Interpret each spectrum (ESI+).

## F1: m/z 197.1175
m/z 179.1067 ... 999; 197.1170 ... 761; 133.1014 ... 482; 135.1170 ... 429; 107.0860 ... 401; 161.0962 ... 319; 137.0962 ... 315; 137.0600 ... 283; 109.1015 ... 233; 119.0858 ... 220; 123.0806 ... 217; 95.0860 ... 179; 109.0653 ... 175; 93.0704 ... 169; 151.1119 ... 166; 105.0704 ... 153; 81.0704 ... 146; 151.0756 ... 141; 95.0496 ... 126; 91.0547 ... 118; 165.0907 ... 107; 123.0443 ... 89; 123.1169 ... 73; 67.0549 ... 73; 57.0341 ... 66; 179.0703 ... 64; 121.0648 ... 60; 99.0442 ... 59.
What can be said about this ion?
Level 3: C11H16O3 | [M+H]+ | Loliolide or isomer | CC1(C)CC(O)CC2(C)OC(=O)C=C12. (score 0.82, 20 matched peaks). Eluted at 4.2 min.
Peak formulas, by exact mass: m/z 81.0704 C6H9+; m/z 91.0547 C7H7+; m/z 93.0704 C7H9+; m/z 95.0496 C6H7O+; m/z 95.0860 C7H11+; m/z 99.0442 C5H7O2+ loss of C6H10O; m/z 105.0704 C8H9+ loss of C3H8O3; m/z 107.0860 C8H11+ loss of C3H6O3; m/z 109.0653 C7H9O+ loss of C4H8O2; m/z 109.1015 C8H13+ loss of C3H4O3; m/z 119.0858 C9H11+ loss of C2H6O3; m/z 121.0648 C8H9O+ loss of C3H8O2; m/z 123.0443 C7H7O2+ loss of C4H10O; m/z 123.0806 C8H11O+ loss of C3H6O2; m/z 123.1169 C9H15+ loss of C2H2O3; m/z 133.1014 C10H13+ loss of CH2O2 + H2O; m/z 135.1170 C10H15+ loss of CH2O3; m/z 137.0600 C8H9O2+ loss of C3H8O; m/z 137.0962 C9H13O+ loss of C2H4O2; m/z 151.0756 C9H11O2+ loss of C2H6O; m/z 151.1119 C10H15O+ loss of CH2O2; m/z 161.0962 C11H13O+ loss of 2 H2O; m/z 179.1067 C11H15O2+ loss of H2O; m/z 197.1170 C11H17O3+ precursor

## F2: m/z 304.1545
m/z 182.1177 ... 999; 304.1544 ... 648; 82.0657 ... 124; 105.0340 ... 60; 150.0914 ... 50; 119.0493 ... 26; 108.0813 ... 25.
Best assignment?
Neutral formula C17H21NO4 ([M+H]+); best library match Cocaine, SMILES COC(=O)C1C(OC(=O)c2ccccc2)CC2CCC1N2C. Eluted at 5.5 min.
Peak formulas, by exact mass: m/z 82.0657 C5H8N+; m/z 105.0340 C7H5O+ benzoyl; m/z 108.0813 C7H10N+; m/z 119.0493 C8H7O+; m/z 150.0914 C9H12NO+; m/z 182.1177 C10H16NO2+ from *C1CC2CCC(C1C(=O)OC)N2C; m/z 304.1544 C17H22NO4+ precursor

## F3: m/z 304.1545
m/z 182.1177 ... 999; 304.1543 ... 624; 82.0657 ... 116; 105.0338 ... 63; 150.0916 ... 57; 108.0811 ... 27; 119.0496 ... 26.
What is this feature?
Level 2: Cocaine | C17H21NO4 | [M+H]+ | COC(=O)C1C(OC(=O)c2ccccc2)CC2CCC1N2C. Eluted at 5.2 min.
Peak formulas, by exact mass: m/z 82.0657 C5H8N+; m/z 105.0338 C7H5O+ benzoyl; m/z 108.0811 C7H10N+; m/z 119.0496 C8H7O+; m/z 150.0916 C9H12NO+; m/z 182.1177 C10H16NO2+ from *C1CC2CCC(C1C(=O)OC)N2C; m/z 304.1543 C17H22NO4+ precursor

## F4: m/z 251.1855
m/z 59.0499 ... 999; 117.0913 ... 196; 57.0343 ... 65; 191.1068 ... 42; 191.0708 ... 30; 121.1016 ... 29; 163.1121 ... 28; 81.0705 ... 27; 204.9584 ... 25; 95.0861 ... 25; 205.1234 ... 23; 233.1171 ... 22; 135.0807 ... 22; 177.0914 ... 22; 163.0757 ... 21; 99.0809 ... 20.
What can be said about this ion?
Ion C12H27O5+, likely [M+H]+ of C12H26O5; structure open. Class: Organooxygen compounds. Confidence 0.93. Eluted at 4.6 min.
Peak formulas, by exact mass: m/z 57.0343 C3H5O+; m/z 59.0499 C3H7O+; m/z 117.0913 C6H13O2+
Structure candidates for C12H26O5 [M+H]+, most likely first: Tetrapropylene glycol, CC(O)COC(C)COC(C)COC(C)CO (54%); CC(O)COCC(C)OC(C)COCC(C)O (7%); 1-[2-[2-(2-hydroxypropoxy)propoxy]propoxy]propan-2-ol, CC(O)COCC(C)OCC(C)OCC(C)O (6%); 3-[3-[3-(3-hydroxypropoxy)propoxy]propoxy]propan-1-ol, OCCCOCCCOCCCOCCCO (4%); something else (29%)

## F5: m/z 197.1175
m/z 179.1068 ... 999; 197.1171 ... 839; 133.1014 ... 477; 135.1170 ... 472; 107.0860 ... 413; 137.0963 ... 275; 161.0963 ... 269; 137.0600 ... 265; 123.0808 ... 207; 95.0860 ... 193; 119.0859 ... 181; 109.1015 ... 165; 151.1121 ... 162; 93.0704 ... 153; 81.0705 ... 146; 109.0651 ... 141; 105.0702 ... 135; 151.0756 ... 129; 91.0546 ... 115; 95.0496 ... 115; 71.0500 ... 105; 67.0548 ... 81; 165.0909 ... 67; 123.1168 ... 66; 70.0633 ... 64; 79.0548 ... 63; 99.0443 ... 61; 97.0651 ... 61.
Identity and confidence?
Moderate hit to Loliolide, CC1(C)CC(O)CC2(C)OC(=O)C=C12; C11H16O3 as [M+H]+. The formula is firmer than the structure. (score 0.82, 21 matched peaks). Eluted at 5.7 min.
Peak formulas, by exact mass: m/z 79.0548 C6H7+; m/z 81.0705 C6H9+; m/z 91.0546 C7H7+; m/z 93.0704 C7H9+; m/z 95.0496 C6H7O+; m/z 95.0860 C7H11+; m/z 99.0443 C5H7O2+ loss of C6H10O; m/z 105.0702 C8H9+ loss of C3H8O3; m/z 107.0860 C8H11+ loss of C3H6O3; m/z 109.0651 C7H9O+ loss of C4H8O2; m/z 109.1015 C8H13+ loss of C3H4O3; m/z 119.0859 C9H11+ loss of C2H6O3; m/z 123.0808 C8H11O+ loss of C3H6O2; m/z 123.1168 C9H15+ loss of C2H2O3; m/z 133.1014 C10H13+ loss of CH2O2 + H2O; m/z 135.1170 C10H15+ loss of CH2O3; m/z 137.0600 C8H9O2+ loss of C3H8O; m/z 137.0963 C9H13O+ loss of C2H4O2; m/z 151.0756 C9H11O2+ loss of C2H6O; m/z 151.1121 C10H15O+ loss of CH2O2; m/z 161.0963 C11H13O+ loss of 2 H2O; m/z 179.1068 C11H15O2+ loss of H2O; m/z 197.1171 C11H17O3+ precursor

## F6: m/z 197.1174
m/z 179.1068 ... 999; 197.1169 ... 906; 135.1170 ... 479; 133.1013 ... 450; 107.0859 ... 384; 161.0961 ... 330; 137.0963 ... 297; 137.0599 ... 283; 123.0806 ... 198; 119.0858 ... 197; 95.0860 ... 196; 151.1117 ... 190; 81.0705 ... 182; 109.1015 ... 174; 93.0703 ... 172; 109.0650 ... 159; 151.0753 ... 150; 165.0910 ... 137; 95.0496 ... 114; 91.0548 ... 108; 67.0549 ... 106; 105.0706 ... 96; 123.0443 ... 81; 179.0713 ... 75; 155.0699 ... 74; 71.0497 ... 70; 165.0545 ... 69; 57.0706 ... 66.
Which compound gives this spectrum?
Level 3: C11H16O3 | [M+H]+ | Loliolide or isomer | CC1(C)CC(O)CC2(C)OC(=O)C=C12. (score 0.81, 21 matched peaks). Eluted at 4.0 min.
Peak formulas, by exact mass: m/z 81.0705 C6H9+; m/z 91.0548 C7H7+; m/z 93.0703 C7H9+; m/z 95.0496 C6H7O+; m/z 95.0860 C7H11+; m/z 105.0706 C8H9+ loss of C3H8O3; m/z 107.0859 C8H11+ loss of C3H6O3; m/z 109.0650 C7H9O+ loss of C4H8O2; m/z 109.1015 C8H13+ loss of C3H4O3; m/z 119.0858 C9H11+ loss of C2H6O3; m/z 123.0443 C7H7O2+ loss of C4H10O; m/z 123.0806 C8H11O+ loss of C3H6O2; m/z 133.1013 C10H13+ loss of CH2O2 + H2O; m/z 135.1170 C10H15+ loss of CH2O3; m/z 137.0599 C8H9O2+ loss of C3H8O; m/z 137.0963 C9H13O+ loss of C2H4O2; m/z 151.0753 C9H11O2+ loss of C2H6O; m/z 151.1117 C10H15O+ loss of CH2O2; m/z 161.0961 C11H13O+ loss of 2 H2O; m/z 179.1068 C11H15O2+ loss of H2O; m/z 197.1169 C11H17O3+ precursor

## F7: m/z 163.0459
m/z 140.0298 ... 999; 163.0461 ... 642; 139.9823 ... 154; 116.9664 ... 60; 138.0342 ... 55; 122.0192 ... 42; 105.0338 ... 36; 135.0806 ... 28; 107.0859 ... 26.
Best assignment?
Unassigned. Eluted at 5.5 min.

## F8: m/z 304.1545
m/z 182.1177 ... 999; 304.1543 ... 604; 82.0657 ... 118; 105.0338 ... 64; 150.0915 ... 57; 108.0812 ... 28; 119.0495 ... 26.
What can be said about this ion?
Neutral formula C17H21NO4 ([M+H]+); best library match Cocaine, SMILES COC(=O)C1C(OC(=O)c2ccccc2)CC2CCC1N2C. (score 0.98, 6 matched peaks). Eluted at 5.3 min.
Peak formulas, by exact mass: m/z 82.0657 C5H8N+; m/z 105.0338 C7H5O+ benzoyl; m/z 108.0812 C7H10N+; m/z 119.0495 C8H7O+; m/z 150.0915 C9H12NO+; m/z 182.1177 C10H16NO2+ from *C1CC2CCC(C1C(=O)OC)N2C; m/z 304.1543 C17H22NO4+ precursor

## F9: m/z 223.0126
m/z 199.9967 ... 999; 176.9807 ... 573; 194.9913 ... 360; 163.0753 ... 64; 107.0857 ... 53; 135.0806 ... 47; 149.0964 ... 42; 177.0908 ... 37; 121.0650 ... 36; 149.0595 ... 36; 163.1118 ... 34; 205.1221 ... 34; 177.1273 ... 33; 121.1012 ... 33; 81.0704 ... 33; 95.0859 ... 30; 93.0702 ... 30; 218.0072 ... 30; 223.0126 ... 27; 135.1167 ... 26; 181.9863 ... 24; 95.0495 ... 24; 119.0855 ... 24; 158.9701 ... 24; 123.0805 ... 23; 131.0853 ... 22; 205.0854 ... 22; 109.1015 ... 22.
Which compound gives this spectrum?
No confident match or formula. Eluted at 5.5 min.

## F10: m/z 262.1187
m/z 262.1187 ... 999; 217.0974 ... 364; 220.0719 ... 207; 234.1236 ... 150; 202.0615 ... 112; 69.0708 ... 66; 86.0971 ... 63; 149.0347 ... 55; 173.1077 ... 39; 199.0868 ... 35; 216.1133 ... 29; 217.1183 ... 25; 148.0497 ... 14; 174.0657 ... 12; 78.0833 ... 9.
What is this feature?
C13H15N3O3, seen as [M+H]+. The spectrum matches Imazapyr, CC(C)C1(C)N=C(c2ncccc2C(=O)O)NC1=O (MSI level 2). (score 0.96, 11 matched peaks). Eluted at 4.1 min.
Peak formulas, by exact mass: m/z 69.0708 C5H9+; m/z 86.0971 C5H12N+; m/z 149.0347 C7H5N2O2+; m/z 173.1077 C11H13N2+ loss of C2H3NO3; m/z 199.0868 C12H11N2O+ loss of CH5NO2; m/z 202.0615 C10H8N3O2+ loss of C3H8O; m/z 216.1133 C12H14N3O+ loss of CH2O2; m/z 217.0974 C12H13N2O2+ loss of CH3NO; m/z 220.0719 C10H10N3O3+ loss of C3H6; m/z 234.1236 C12H16N3O2+ loss of CO; m/z 262.1187 C13H16N3O3+ precursor

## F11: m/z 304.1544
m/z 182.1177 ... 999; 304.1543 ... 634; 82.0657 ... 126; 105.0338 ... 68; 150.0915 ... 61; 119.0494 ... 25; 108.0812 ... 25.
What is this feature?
Cocaine, C17H21NO4, [M+H]+, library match (level 2). SMILES COC(=O)C1C(OC(=O)c2ccccc2)CC2CCC1N2C. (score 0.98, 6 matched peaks). Eluted at 5.1 min.
Peak formulas, by exact mass: m/z 82.0657 C5H8N+; m/z 105.0338 C7H5O+ benzoyl; m/z 108.0812 C7H10N+; m/z 119.0494 C8H7O+; m/z 150.0915 C9H12NO+; m/z 182.1177 C10H16NO2+ from *C1CC2CCC(C1C(=O)OC)N2C; m/z 304.1543 C17H22NO4+ precursor

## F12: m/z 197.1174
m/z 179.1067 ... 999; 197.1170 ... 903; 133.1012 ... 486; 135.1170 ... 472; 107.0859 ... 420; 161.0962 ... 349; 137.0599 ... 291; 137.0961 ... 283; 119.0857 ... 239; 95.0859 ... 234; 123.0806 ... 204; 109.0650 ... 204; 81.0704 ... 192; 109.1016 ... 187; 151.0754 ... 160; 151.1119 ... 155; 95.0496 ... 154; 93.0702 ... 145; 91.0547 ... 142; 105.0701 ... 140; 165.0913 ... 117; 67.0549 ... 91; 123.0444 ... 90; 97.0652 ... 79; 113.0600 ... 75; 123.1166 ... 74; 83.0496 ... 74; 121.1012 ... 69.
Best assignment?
[M+H]+ of C11H16O3. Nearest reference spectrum Loliolide, CC1(C)CC(O)CC2(C)OC(=O)C=C12; the fit is partial, so an isomer is as likely. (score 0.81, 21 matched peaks). Eluted at 4.4 min.
Peak formulas, by exact mass: m/z 81.0704 C6H9+; m/z 83.0496 C5H7O+; m/z 91.0547 C7H7+; m/z 93.0702 C7H9+; m/z 95.0496 C6H7O+; m/z 95.0859 C7H11+; m/z 105.0701 C8H9+ loss of C3H8O3; m/z 107.0859 C8H11+ loss of C3H6O3; m/z 109.0650 C7H9O+ loss of C4H8O2; m/z 109.1016 C8H13+ loss of C3H4O3; m/z 113.0600 C6H9O2+ loss of C5H8O; m/z 119.0857 C9H11+ loss of C2H6O3; m/z 123.0444 C7H7O2+ loss of C4H10O; m/z 123.0806 C8H11O+ loss of C3H6O2; m/z 123.1166 C9H15+ loss of C2H2O3; m/z 133.1012 C10H13+ loss of CH2O2 + H2O; m/z 135.1170 C10H15+ loss of CH2O3; m/z 137.0599 C8H9O2+ loss of C3H8O; m/z 137.0961 C9H13O+ loss of C2H4O2; m/z 151.0754 C9H11O2+ loss of C2H6O; m/z 151.1119 C10H15O+ loss of CH2O2; m/z 161.0962 C11H13O+ loss of 2 H2O; m/z 179.1067 C11H15O2+ loss of H2O; m/z 197.1170 C11H17O3+ precursor

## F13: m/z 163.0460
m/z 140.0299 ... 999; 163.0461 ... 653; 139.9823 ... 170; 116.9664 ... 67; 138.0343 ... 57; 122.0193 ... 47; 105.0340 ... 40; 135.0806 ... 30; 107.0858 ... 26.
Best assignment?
Unassigned. Eluted at 5.2 min.

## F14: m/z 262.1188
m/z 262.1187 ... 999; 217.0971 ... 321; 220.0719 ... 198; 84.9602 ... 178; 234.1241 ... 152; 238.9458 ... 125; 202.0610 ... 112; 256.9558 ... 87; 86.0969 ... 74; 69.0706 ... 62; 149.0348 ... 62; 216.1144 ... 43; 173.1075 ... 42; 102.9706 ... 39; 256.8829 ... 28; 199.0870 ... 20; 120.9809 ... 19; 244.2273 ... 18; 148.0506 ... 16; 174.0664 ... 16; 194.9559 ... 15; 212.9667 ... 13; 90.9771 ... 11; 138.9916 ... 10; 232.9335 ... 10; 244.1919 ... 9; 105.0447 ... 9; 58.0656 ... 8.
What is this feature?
[M+H]+ of C13H15N3O3: Imazapyr, CC(C)C1(C)NC(c2ncccc2C(=O)O)=NC1=O. Confidence 1.00. Eluted at 4.2 min.
Peak formulas, by exact mass: m/z 69.0706 C5H9+; m/z 86.0969 C5H12N+; m/z 148.0506 C7H6N3O+; m/z 149.0348 C7H5N2O2+; m/z 173.1075 C11H13N2+ loss of C2H3NO3; m/z 174.0664 C9H8N3O+ loss of C4H8O2; m/z 199.0870 C12H11N2O+ loss of CH5NO2; m/z 202.0610 C10H8N3O2+ loss of C3H8O; m/z 216.1144 C12H14N3O+ loss of CH2O2; m/z 217.0971 C12H13N2O2+ loss of CH3NO; m/z 220.0719 C10H10N3O3+ loss of C3H6; m/z 234.1241 C12H16N3O2+ loss of CO; m/z 262.1187 C13H16N3O3+ precursor
Structure candidates for C13H15N3O3 [M+H]+, most likely first: Imazapyr, CC(C)C1(C)NC(c2ncccc2C(=O)O)=NC1=O (100%); something else (0%)

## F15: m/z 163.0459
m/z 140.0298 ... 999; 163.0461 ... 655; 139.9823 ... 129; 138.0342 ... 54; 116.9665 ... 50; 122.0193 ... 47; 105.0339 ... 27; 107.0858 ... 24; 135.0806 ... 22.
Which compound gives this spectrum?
Not annotated. Eluted at 5.8 min.

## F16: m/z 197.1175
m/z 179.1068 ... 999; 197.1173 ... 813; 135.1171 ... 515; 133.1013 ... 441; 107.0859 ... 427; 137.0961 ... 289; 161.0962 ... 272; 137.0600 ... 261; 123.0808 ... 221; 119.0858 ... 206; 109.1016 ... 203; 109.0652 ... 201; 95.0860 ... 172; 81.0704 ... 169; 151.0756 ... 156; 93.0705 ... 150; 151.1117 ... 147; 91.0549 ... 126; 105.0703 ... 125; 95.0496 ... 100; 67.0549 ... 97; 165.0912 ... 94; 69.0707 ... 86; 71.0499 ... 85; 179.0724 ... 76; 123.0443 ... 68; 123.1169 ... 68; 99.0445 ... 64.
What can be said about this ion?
Level 3: C11H16O3 | [M+H]+ | Loliolide or isomer | CC1(C)CC(O)CC2(C)OC(=O)C=C12. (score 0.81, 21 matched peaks). Eluted at 4.5 min.
Peak formulas, by exact mass: m/z 81.0704 C6H9+; m/z 91.0549 C7H7+; m/z 93.0705 C7H9+; m/z 95.0496 C6H7O+; m/z 95.0860 C7H11+; m/z 99.0445 C5H7O2+ loss of C6H10O; m/z 105.0703 C8H9+ loss of C3H8O3; m/z 107.0859 C8H11+ loss of C3H6O3; m/z 109.0652 C7H9O+ loss of C4H8O2; m/z 109.1016 C8H13+ loss of C3H4O3; m/z 119.0858 C9H11+ loss of C2H6O3; m/z 123.0443 C7H7O2+ loss of C4H10O; m/z 123.0808 C8H11O+ loss of C3H6O2; m/z 123.1169 C9H15+ loss of C2H2O3; m/z 133.1013 C10H13+ loss of CH2O2 + H2O; m/z 135.1171 C10H15+ loss of CH2O3; m/z 137.0600 C8H9O2+ loss of C3H8O; m/z 137.0961 C9H13O+ loss of C2H4O2; m/z 151.0756 C9H11O2+ loss of C2H6O; m/z 151.1117 C10H15O+ loss of CH2O2; m/z 161.0962 C11H13O+ loss of 2 H2O; m/z 179.1068 C11H15O2+ loss of H2O; m/z 197.1173 C11H17O3+ precursor

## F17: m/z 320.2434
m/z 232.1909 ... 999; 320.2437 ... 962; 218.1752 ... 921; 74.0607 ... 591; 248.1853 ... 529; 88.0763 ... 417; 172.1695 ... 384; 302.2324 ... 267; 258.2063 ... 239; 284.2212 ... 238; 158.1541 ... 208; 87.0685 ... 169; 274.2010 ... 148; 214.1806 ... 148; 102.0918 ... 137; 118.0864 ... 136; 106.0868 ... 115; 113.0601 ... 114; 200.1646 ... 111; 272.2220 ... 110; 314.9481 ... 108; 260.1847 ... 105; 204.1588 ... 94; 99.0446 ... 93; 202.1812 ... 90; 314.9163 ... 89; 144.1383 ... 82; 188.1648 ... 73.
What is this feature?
Ion C16H34NO5+, likely [M+H]+ of C16H33NO5; structure open. Confidence 0.82. Eluted at 4.2 min.
Peak formulas, by exact mass: m/z 74.0607 C3H8NO+; m/z 88.0763 C4H10NO+; m/z 99.0446 C5H7O2+; m/z 102.0918 C5H12NO+; m/z 106.0868 C4H12NO2+; m/z 113.0601 C6H9O2+; m/z 118.0864 C5H12NO2+; m/z 144.1383 C8H18NO+; m/z 158.1541 C9H20NO+; m/z 172.1695 C10H22NO+; m/z 188.1648 C10H22NO2+; m/z 200.1646 C11H22NO2+; m/z 202.1812 C11H24NO2+; m/z 214.1806 C12H24NO2+; m/z 218.1752 C11H24NO3+; m/z 232.1909 C12H26NO3+ loss of C4H8O2; m/z 258.2063 C14H28NO3+ loss of C2H6O2; m/z 272.2220 C15H30NO3+ loss of CH4O2; m/z 320.2437 C16H34NO5+ precursor

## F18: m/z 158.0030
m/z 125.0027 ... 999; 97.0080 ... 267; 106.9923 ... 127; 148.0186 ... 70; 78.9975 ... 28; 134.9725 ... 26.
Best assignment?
Not annotated. Eluted at 4.8 min.

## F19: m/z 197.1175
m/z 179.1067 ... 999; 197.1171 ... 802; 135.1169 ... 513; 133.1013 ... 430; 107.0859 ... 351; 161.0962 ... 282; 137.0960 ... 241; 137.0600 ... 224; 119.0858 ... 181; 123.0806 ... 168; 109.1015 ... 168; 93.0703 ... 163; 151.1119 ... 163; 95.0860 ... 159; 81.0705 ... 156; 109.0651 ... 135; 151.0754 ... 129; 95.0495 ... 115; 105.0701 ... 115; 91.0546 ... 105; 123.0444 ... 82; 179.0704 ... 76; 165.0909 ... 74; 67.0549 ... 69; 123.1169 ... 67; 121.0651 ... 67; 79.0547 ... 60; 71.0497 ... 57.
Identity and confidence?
Level 3: C11H16O3 | [M+H]+ | Loliolide or isomer | CC1(C)CC(O)CC2(C)OC(=O)C=C12. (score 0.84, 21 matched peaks). Eluted at 5.6 min.
Peak formulas, by exact mass: m/z 79.0547 C6H7+; m/z 81.0705 C6H9+; m/z 91.0546 C7H7+; m/z 93.0703 C7H9+; m/z 95.0495 C6H7O+; m/z 95.0860 C7H11+; m/z 105.0701 C8H9+ loss of C3H8O3; m/z 107.0859 C8H11+ loss of C3H6O3; m/z 109.0651 C7H9O+ loss of C4H8O2; m/z 109.1015 C8H13+ loss of C3H4O3; m/z 119.0858 C9H11+ loss of C2H6O3; m/z 121.0651 C8H9O+ loss of C3H8O2; m/z 123.0444 C7H7O2+ loss of C4H10O; m/z 123.0806 C8H11O+ loss of C3H6O2; m/z 123.1169 C9H15+ loss of C2H2O3; m/z 133.1013 C10H13+ loss of CH2O2 + H2O; m/z 135.1169 C10H15+ loss of CH2O3; m/z 137.0600 C8H9O2+ loss of C3H8O; m/z 137.0960 C9H13O+ loss of C2H4O2; m/z 151.0754 C9H11O2+ loss of C2H6O; m/z 151.1119 C10H15O+ loss of CH2O2; m/z 161.0962 C11H13O+ loss of 2 H2O; m/z 179.1067 C11H15O2+ loss of H2O; m/z 197.1171 C11H17O3+ precursor

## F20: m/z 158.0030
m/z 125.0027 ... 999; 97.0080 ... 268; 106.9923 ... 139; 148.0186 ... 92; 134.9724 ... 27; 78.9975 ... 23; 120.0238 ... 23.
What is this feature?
No confident match or formula. Eluted at 5.9 min.

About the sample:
Method: laboratory 7
Run type: blank
Title: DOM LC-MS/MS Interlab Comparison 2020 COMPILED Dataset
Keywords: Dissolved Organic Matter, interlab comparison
